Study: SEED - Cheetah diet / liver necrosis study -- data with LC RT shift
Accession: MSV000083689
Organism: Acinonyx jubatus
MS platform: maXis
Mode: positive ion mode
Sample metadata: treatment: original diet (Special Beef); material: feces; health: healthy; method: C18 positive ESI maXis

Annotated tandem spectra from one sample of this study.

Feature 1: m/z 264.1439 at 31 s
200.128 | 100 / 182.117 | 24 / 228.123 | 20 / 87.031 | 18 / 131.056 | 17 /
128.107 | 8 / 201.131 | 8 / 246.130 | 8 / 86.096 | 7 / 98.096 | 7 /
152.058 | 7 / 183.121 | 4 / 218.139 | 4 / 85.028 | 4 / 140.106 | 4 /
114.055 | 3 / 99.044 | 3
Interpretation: Ion C11H22NO6+, likely [M+H]+ of C11H21NO6; structure open. Confidence 0.98.
Fragment ions: 86.096 = C5H12N+; 98.096 = C6H12N+; 128.107 = C7H14NO+; 182.117 = C10H16NO2+ loss of CH6O4; 200.128 = C10H18NO3+ loss of CH2O2 + H2O; 228.123 = C11H18NO4+ loss of 2 H2O
Possible structures for C11H21NO6 [M+H]+ (probability): CC(C)CC(NCC(=O)C(O)C(O)CO)C(=O)O, p=19%; CC(C)CC(NCC1(O)OCC(O)C1O)C(=O)O (in silico), p=16%; not listed, p=65%

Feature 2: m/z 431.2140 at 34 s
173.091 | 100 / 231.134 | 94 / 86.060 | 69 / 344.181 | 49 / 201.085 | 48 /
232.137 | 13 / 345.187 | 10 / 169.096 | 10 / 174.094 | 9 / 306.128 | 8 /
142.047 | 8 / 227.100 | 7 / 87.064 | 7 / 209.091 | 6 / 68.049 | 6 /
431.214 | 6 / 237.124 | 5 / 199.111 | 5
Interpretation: Ion C18H31N4O8+, likely [M+H]+ of C18H30N4O8; structure open. Confidence 0.96.
Fragment ions: 68.049 = C4H6N+; 86.060 = C4H8NO+; 173.091 = C7H13N2O3+; 199.111 = C14H15O+; 209.091 = C10H13N2O3+; 231.134 = C10H19N2O4+; 237.124 = C12H17N2O3+; 306.128 = C11H20N3O7+; 344.181 = C15H26N3O6+ loss of C3H5NO2; 345.187 = C15H27N3O6+•; 431.214 = precursor
Possible structures for C18H30N4O8 [M+H]+ (probability): CC(C)C(NC(=O)C1CC(O)CN1C(=O)C1CC(O)CN1C(=O)C(N)CO)C(=O)O (in silico), p=20%; not listed, p=80%

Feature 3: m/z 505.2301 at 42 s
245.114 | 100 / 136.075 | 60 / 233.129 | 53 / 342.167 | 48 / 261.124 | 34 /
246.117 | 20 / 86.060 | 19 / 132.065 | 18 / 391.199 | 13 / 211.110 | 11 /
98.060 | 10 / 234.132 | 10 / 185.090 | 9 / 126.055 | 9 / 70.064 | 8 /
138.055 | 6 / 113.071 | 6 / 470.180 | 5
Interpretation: Ion C24H33N4O8+, likely [M+H]+ of C24H32N4O8; structure open. Class: Carboxylic acids and derivatives. Confidence 0.98.
Fragment ions: 70.064 = C4H8N+; 86.060 = C4H8NO+; 98.060 = C5H8NO+; 113.071 = C5H9N2O+; 126.055 = C6H8NO2+; 132.065 = C5H10NO3+; 136.075 = C8H10NO+; 138.055 = C7H8NO2+; 211.110 = C13H13N3+•; 233.129 = C13H17N2O2+; 245.114 = C13H15N3O2+•; 391.199 = C21H29NO6+•
Possible structures for C24H32N4O8 [M+H]+ (probability): NC(Cc1ccc(O)cc1)C(=O)N1CCCC1C(=O)N1CC(O)CC1C(=O)N1CC(O)CC1C(=O)O (in silico), p=17%; not listed, p=83%

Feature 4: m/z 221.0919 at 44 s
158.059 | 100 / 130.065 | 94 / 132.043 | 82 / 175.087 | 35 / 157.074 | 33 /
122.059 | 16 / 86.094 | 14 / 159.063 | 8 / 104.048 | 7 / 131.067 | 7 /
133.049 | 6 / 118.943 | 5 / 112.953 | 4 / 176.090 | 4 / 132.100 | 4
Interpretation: Ion C11H13N2O3+, likely [M+H]+ of C11H12N2O3; structure open. Confidence 0.98.
Fragment ions: 130.065 = C9H8N+ loss of C2H5NO3; 132.043 = C8H6NO+ loss of C3H7NO2; 158.059 = C10H8NO+ loss of CH5NO2; 175.087 = C10H11N2O+ loss of CH2O2
Possible structures for C11H12N2O3 [M+H]+ (probability): Oxindolylalanine, NC(CC1C(=O)Nc2ccccc21)C(=O)O, p=39%; 2-amino-3-(3-hydroxyindol-3-yl)propanoic acid, NC(CC1(O)C=Nc2ccccc21)C(=O)O, p=5%; 2-(3-amino-2-oxo-3,4-dihydro-1H-quinolin-4-yl)acetic acid, NC1C(=O)Nc2ccccc2C1CC(=O)O, p=4%; NC1CC2(O)C(O)c3ccccc3N2C1=O (in silico), p=3%; not listed, p=49%

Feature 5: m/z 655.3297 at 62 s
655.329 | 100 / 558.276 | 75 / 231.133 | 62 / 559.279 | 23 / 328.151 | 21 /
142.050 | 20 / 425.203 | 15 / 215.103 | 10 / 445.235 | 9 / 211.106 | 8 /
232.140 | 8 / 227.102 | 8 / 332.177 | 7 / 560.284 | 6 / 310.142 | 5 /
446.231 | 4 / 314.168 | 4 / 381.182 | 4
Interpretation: Ion C29H47N6O11+, likely [M+H]+ of C29H46N6O11; structure open. Class: Carboxylic acids and derivatives. Confidence 0.96.
Fragment ions: 142.050 = C6H8NO3+; 211.106 = C10H15N2O3+; 215.103 = C10H11N6+; 227.102 = C10H15N2O4+; 231.133 = C10H19N2O4+; 232.140 = C8H18N5O3+; 310.142 = C19H20NO3+; 332.177 = C9H26N5O8+; 558.276 = C24H40N5O10+ loss of C5H7NO; 655.329 = precursor
Possible structures for C29H46N6O11 [M+H]+ (probability): CC(C)C(NC(=O)C1CC(O)CN1C(=O)C(NC(=O)C1CC(O)CN1C(=O)C1CC(O)CN1C(=O)C1CCCN1)C(C)O)C(=O)O (in silico), p=16%; not listed, p=84%

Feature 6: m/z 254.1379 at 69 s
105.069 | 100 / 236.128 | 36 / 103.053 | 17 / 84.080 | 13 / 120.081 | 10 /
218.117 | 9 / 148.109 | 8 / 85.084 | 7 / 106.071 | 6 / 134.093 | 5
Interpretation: Ion C13H20NO4+, likely [M+H]+ of C13H19NO4; structure open. Confidence 0.94.
Fragment ions: 84.080 = C5H10N+; 103.053 = C8H7+; 105.069 = C8H9+; 120.081 = C8H10N+; 218.117 = C13H16NO2+ loss of 2 H2O; 236.128 = C13H18NO3+ loss of H2O

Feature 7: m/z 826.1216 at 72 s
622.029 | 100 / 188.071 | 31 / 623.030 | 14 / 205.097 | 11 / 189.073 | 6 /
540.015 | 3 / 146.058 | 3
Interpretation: No confident match or formula.

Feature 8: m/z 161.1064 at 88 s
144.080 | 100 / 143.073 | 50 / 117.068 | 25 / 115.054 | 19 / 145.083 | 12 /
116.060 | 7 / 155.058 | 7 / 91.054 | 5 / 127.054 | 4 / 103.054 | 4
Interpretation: The ion is C10H13N2+. Class: Indoles and derivatives. Confidence 1.00.
Fragment ions: 91.054 = C7H7+ loss of C3H6N2; 115.054 = C9H7+ loss of CH6N2; 143.073 = C10H9N+•; 144.080 = C10H10N+ loss of NH3

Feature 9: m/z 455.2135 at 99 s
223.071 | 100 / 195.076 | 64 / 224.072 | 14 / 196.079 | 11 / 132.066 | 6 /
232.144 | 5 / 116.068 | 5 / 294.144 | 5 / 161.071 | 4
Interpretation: No annotation.

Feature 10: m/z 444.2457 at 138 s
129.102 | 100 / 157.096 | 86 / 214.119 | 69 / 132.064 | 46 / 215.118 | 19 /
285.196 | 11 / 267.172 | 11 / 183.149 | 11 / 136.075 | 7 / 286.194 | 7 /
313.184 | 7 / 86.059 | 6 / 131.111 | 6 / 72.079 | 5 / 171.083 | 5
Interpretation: Ion C19H34N5O7+, likely [M+H]+ of C19H33N5O7; structure open. Class: Carboxylic acids and derivatives. Confidence 0.97.
Fragment ions: 86.059 = C4H8NO+; 129.102 = C6H13N2O+; 136.075 = C8H10NO+; 183.149 = C10H19N2O+; 215.118 = C13H15N2O+; 267.172 = C17H21N3+•; 285.196 = C18H25N2O+
Possible structures for C19H33N5O7 [M+H]+ (probability): CC(C)C(NC(=O)CN)C(=O)NCC(=O)NC(C(=O)N1CC(O)CC1C(=O)O)C(C)C (in silico), p=18%; not listed, p=82%

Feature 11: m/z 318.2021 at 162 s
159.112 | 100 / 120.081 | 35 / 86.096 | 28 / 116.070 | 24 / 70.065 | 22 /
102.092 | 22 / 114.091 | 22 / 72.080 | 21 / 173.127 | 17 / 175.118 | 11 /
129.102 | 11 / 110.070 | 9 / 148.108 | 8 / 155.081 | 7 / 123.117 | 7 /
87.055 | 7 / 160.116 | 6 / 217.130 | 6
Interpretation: Ion C14H28N3O5+, likely [M+H]+ of C14H27N3O5; structure open. Confidence 0.92.
Fragment ions: 70.065 = C4H8N+; 72.080 = C4H10N+; 86.096 = C5H12N+; 87.055 = C3H7N2O+; 110.070 = C5H8N3+; 114.091 = C6H12NO+; 116.070 = C5H10NO2+; 120.081 = C8H10N+; 123.117 = C9H15+; 129.102 = C6H13N2O+; 148.108 = C5H14N3O2+; 155.081 = C7H11N2O2+; 159.112 = C7H15N2O2+; 173.127 = C8H17N2O2+
Possible structures for C14H27N3O5 [M+H]+ (probability): Ser-Leu-Val, CC(C)CC(NC(=O)C(N)CO)C(=O)NC(C(=O)O)C(C)C, p=4%; Ser-Val-Ile, CCC(C)C(NC(=O)C(NC(=O)C(N)CO)C(C)C)C(=O)O, p=3%; Ser-Val-Leu, CC(C)CC(NC(=O)C(NC(=O)C(N)CO)C(C)C)C(=O)O, p=3%; not listed, p=90%

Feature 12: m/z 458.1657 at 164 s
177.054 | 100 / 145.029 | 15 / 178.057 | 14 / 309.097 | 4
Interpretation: The ion is C20H28NO11+. Confidence 0.92.
Fragment ions: 145.029 = C9H5O2+; 177.054 = C10H9O3+

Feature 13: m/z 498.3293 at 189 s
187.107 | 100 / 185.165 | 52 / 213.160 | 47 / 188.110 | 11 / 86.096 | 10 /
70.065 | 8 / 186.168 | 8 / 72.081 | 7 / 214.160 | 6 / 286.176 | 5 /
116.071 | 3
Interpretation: Ion C24H44N5O6+, likely [M+H]+ of C24H43N5O6; structure open. Confidence 0.93.
Fragment ions: 70.065 = C4H8N+; 72.081 = C4H10N+; 86.096 = C5H12N+; 185.165 = C10H21N2O+; 187.107 = C8H15N2O3+; 213.160 = C11H21N2O2+; 286.176 = C13H24N3O4+

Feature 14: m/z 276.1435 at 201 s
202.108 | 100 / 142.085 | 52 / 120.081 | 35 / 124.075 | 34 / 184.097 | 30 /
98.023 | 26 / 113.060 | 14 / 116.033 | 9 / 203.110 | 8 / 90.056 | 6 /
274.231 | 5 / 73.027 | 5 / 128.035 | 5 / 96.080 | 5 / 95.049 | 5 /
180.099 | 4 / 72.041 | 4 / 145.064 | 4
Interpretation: Ion C12H22NO6+, likely [M+H]+ of C12H21NO6; structure open. Confidence 0.97.
Fragment ions: 90.056 = C3H8NO2+; 95.049 = C6H7O+; 96.080 = C6H10N+; 98.023 = C4H4NO2+; 113.060 = C6H9O2+; 120.081 = C8H10N+; 124.075 = C7H10NO+; 142.085 = C7H12NO2+; 145.064 = C10H9O+; 184.097 = C9H14NO3+ loss of C3H8O3; 202.108 = C9H16NO4+ loss of C3H6O2
Possible structures for C12H21NO6 [M+H]+ (probability): CCC(=O)OCC(C)(C)C(O)C(=O)NCCC(=O)O (in silico), p=20%; CCC(=O)OC(=O)CCNC(=O)C(O)C(C)(C)CO, p=5%; not listed, p=75%

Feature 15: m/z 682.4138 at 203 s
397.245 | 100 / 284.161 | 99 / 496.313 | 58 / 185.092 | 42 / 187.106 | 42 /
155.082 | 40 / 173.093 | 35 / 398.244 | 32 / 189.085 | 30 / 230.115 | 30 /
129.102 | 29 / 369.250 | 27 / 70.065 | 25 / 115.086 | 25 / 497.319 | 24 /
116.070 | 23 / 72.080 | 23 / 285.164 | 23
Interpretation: Ion C32H56N7O9+, likely [M+H]+ of C32H55N7O9; structure open. Confidence 0.93.
Fragment ions: 70.065 = C4H8N+; 72.080 = C4H10N+; 115.086 = C5H11N2O+; 116.070 = C5H10NO2+; 129.102 = C6H13N2O+; 155.082 = C7H11N2O2+; 173.093 = C7H13N2O3+; 185.092 = C8H13N2O3+; 230.115 = C10H12N7+; 284.161 = C14H18N7+

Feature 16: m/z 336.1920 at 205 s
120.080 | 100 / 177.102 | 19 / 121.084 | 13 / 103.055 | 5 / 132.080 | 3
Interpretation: Ion C17H26N3O4+, likely [M+H]+ of C17H25N3O4; structure open. Confidence 0.94.
Fragment ions: 103.055 = C8H7+; 120.080 = C8H10N+; 177.102 = C10H13N2O+
Possible structures for C17H25N3O4 [M+H]+ (probability): Gly-Phe-Leu, CC(C)CC(NC(=O)C(Cc1ccccc1)NC(=O)CN)C(=O)O, p=20%; Gly-Phe-Ile, CCC(C)C(NC(=O)C(Cc1ccccc1)NC(=O)CN)C(=O)O, p=6%; Phe-Gly-Leu, CC(C)CC(NC(=O)CNC(=O)C(N)Cc1ccccc1)C(=O)O, p=3%; not listed, p=71%

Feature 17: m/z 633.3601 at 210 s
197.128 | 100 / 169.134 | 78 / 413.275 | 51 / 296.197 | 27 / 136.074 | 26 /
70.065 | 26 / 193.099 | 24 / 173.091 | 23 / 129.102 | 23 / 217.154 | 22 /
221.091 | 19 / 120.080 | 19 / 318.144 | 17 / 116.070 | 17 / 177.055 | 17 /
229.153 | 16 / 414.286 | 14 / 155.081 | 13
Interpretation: Ion C31H49N6O8+, likely [M+H]+ of C31H48N6O8; structure open. Confidence 0.94.
Fragment ions: 70.065 = C4H8N+; 116.070 = C5H10NO2+; 120.080 = C8H10N+; 129.102 = C6H13N2O+; 155.081 = C7H11N2O2+; 169.134 = C9H17N2O+; 173.091 = C7H13N2O3+; 177.055 = C10H9O3+; 197.128 = C10H17N2O2+; 217.154 = C10H21N2O3+; 221.091 = C11H13N2O3+; 229.153 = C11H21N2O3+; 296.197 = C15H26N3O3+; 318.144 = C16H20N3O4+; 413.275 = C20H37N4O5+
Possible structures for C31H48N6O8 [M+H]+ (probability): CC(C)C(NC(=O)C(NC(=O)C(NC(=O)C1CCCN1C(=O)C(Cc1ccc(O)cc1)NC(=O)CN)C(C)C)C(C)C)C(=O)O (in silico), p=19%; not listed, p=81%

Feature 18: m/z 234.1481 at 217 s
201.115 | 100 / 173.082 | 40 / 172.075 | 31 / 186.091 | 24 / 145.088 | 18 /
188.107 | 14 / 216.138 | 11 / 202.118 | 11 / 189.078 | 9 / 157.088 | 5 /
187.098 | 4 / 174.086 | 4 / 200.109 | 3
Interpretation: The ion is C14H20NO2+. Class: Indoles and derivatives. Confidence 1.00.
Fragment ions: 145.088 = C10H11N+•; 172.075 = C11H10NO+ loss of C3H10O; 173.082 = C11H11NO+•; 186.091 = C12H12NO+ loss of C2H8O; 188.107 = C12H14NO+ loss of C2H6O; 201.115 = C13H15NO+•; 216.138 = C14H18NO+ loss of H2O

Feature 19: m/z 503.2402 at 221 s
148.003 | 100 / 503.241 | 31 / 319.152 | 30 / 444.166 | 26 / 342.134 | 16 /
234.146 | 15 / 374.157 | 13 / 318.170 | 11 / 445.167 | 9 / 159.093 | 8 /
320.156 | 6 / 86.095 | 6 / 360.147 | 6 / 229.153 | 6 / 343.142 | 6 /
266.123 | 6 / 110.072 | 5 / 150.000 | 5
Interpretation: Ion C21H40N2NaO8S+, likely [M+Na]+ of C21H40N2O8S; structure open. Confidence 0.91.
Fragment ions: 229.153 = C11H21N2O3+; 234.146 = C12H21NNaO2+; 266.123 = C10H20NO7+; 342.134 = C14H25NNaO5S+; 343.142 = C13H27O8S+; 360.147 = C16H26NO6S+; 444.166 = C18H31NNaO8S+ loss of C3H9N; 503.241 = precursor
Possible structures for C21H40N2O8S [M+Na]+ (probability): C[N+](C)(C)CC(CC(=O)[O-])OC(=O)CCCCCCCCCCC(=O)NCCS(=O)(=O)O (in silico), p=22%; not listed, p=78%

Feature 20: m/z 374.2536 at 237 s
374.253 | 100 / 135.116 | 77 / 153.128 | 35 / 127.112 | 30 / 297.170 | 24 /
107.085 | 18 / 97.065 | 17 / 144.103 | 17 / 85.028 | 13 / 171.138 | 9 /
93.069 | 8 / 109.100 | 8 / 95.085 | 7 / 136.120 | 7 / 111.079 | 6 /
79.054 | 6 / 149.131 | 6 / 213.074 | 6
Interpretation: The ion is C19H36NO6+. Confidence 0.99.
Fragment ions: 79.054 = C6H7+; 85.028 = C4H5O2+; 93.069 = C7H9+; 95.085 = C7H11+; 97.065 = C6H9O+; 107.085 = C8H11+; 109.100 = C8H13+; 111.079 = C7H11O+; 127.112 = C8H15O+; 135.116 = C10H15+; 153.128 = C10H17O+; 171.138 = C10H19O2+; 297.170 = C16H25O5+ loss of C3H11NO; 374.253 = precursor

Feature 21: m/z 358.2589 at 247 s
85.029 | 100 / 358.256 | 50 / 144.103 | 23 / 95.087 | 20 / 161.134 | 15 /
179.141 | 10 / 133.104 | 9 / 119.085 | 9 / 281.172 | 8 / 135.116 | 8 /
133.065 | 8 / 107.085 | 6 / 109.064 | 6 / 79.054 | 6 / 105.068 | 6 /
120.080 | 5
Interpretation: CAR 12:1;O, C19H35NO5, [M+H]+; acylcarnitine by its class-specific fragments. The places of the oxygens and of any double bond are not determined.
Fragment ions: 79.054 = C6H7+; 85.029 = C4H5O2+; 107.085 = C8H11+; 109.064 = C7H9O+; 119.085 = C9H11+; 120.080 = C8H10N+; 133.065 = C9H9O+; 135.116 = C10H15+; 358.256 = precursor

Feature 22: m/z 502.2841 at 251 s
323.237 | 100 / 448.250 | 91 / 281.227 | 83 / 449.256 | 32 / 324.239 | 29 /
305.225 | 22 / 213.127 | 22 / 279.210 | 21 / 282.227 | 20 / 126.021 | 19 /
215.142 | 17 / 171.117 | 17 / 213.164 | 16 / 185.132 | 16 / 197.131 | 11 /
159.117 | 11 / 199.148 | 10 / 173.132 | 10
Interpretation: Level 2: C25H43NO7S | [M+H]+ | CC(CC(=O)NCCS(=O)(=O)O)C1CCC2C3C(O)CC4CC(O)CCC4(C)C3CC(O)C12C.
Fragment ions: 126.021 = C2H8NO3S+; 159.117 = C12H15+; 171.117 = C13H15+; 173.132 = C13H17+; 185.132 = C14H17+; 197.131 = C15H17+; 199.148 = C15H19+; 213.127 = C15H17O+; 213.164 = C16H21+; 215.142 = C15H19O+; 305.225 = C23H29+; 323.237 = C23H31O+; 448.250 = C25H38NO4S+ loss of 3 H2O

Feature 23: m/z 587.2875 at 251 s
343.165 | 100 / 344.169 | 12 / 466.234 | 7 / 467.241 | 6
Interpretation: Ion C33H39N4O6+, likely [M+H]+ of C33H38N4O6; structure open. Class: Tetrapyrroles and derivatives. Confidence 0.98.
Fragment ions: 343.165 = C19H23N2O4+; 466.234 = C26H32N3O5+
Possible structures for C33H38N4O6 [M+H]+ (probability): C=CC1=C(C)C(Cc2[nH]c(C=C3N=C(CC4NC(=O)C(C)=C4C=C)C(C)=C3CCC(=O)O)c(CCC(=O)O)c2C)NC1=O (in silico), p=13%; not listed, p=87%

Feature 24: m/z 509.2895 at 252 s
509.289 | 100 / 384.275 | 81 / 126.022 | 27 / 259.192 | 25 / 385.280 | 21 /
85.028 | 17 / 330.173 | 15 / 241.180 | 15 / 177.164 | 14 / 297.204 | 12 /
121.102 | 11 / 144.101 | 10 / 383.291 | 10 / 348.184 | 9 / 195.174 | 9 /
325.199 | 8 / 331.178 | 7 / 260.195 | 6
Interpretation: Ion C23H45N2O8S+, likely [M+H]+ of C23H44N2O8S; structure open. Confidence 0.94.
Fragment ions: 85.028 = C4H5O2+; 121.102 = C9H13+; 126.022 = C2H8NO3S+; 144.101 = C7H14NO2+; 177.164 = C13H21+; 195.174 = C13H23O+; 241.180 = C14H25O3+; 259.192 = C17H25NO+•; 297.204 = C17H29O4+; 330.173 = C16H28NO4S+; 348.184 = C16H30NO5S+; 384.275 = C21H38NO5+; 509.289 = precursor
Possible structures for C23H44N2O8S [M+H]+ (probability): C[N+](C)(C)CC(CC(=O)[O-])OC(=O)CCCCCCCCCCCCC(=O)NCCS(=O)(=O)O (in silico), p=22%; not listed, p=78%

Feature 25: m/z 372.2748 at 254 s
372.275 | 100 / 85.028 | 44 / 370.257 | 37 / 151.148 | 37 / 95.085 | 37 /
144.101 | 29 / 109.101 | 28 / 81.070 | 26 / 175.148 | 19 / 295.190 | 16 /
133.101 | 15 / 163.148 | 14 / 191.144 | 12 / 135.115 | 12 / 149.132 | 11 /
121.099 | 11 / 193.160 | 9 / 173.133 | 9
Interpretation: [M+H]+ of CAR 13:1;O, C20H37NO5 (rule-based lipid annotation).
Fragment ions: 81.070 = C6H9+; 85.028 = C4H5O2+; 95.085 = C7H11+; 109.101 = C8H13+; 133.101 = C10H13+; 144.101 = C7H14NO2+; 149.132 = C11H17+; 151.148 = C11H19+; 163.148 = C12H19+; 173.133 = C13H17+; 175.148 = C13H19+; 295.190 = C17H27O4+ loss of C3H11NO; 372.275 = precursor

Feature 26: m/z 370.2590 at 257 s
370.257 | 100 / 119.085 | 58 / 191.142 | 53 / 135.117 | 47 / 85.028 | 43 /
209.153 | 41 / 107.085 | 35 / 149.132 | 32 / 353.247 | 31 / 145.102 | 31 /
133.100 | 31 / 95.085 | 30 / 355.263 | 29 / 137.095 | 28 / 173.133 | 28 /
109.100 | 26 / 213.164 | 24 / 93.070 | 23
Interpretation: The ion is C20H36NO5+. Confidence 1.00.
Fragment ions: 85.028 = C4H5O2+; 93.070 = C7H9+; 95.085 = C7H11+; 107.085 = C8H11+; 119.085 = C9H11+; 135.117 = C10H15+; 137.095 = C9H13O+; 149.132 = C11H17+; 173.133 = C13H17+; 191.142 = C13H19O+; 209.153 = C13H21O2+; 370.257 = precursor

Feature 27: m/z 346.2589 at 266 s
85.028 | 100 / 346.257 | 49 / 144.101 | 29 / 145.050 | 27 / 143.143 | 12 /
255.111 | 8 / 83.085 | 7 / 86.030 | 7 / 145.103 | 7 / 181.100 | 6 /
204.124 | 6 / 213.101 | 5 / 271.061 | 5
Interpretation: Level 3: CAR 11:0;O | C18H35NO5 | [M+H]+.
Fragment ions: 83.085 = C6H11+; 85.028 = C4H5O2+; 143.143 = C9H19O+; 144.101 = C7H14NO2+; 145.050 = C6H9O4+; 346.257 = precursor

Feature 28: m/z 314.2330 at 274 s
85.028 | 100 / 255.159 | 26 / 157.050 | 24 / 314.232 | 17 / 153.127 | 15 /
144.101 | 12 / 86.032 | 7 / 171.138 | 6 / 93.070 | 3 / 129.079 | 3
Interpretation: acylcarnitine; CAR 10:1; C17H31NO4; [M+H]+. The chain is known only by its carbons and double bonds.
Fragment ions: 85.028 = C4H5O2+; 144.101 = C7H14NO2+; 153.127 = C10H17O+; 157.050 = C7H9O4+; 171.138 = C10H19O2+; 255.159 = C14H23O4+ loss of C3H9N; 314.232 = precursor

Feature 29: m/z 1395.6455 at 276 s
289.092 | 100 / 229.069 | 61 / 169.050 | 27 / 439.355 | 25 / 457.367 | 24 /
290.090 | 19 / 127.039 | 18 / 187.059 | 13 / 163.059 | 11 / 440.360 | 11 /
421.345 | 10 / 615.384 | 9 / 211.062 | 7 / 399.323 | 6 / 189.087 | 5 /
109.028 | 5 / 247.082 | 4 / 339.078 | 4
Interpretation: Unknown.
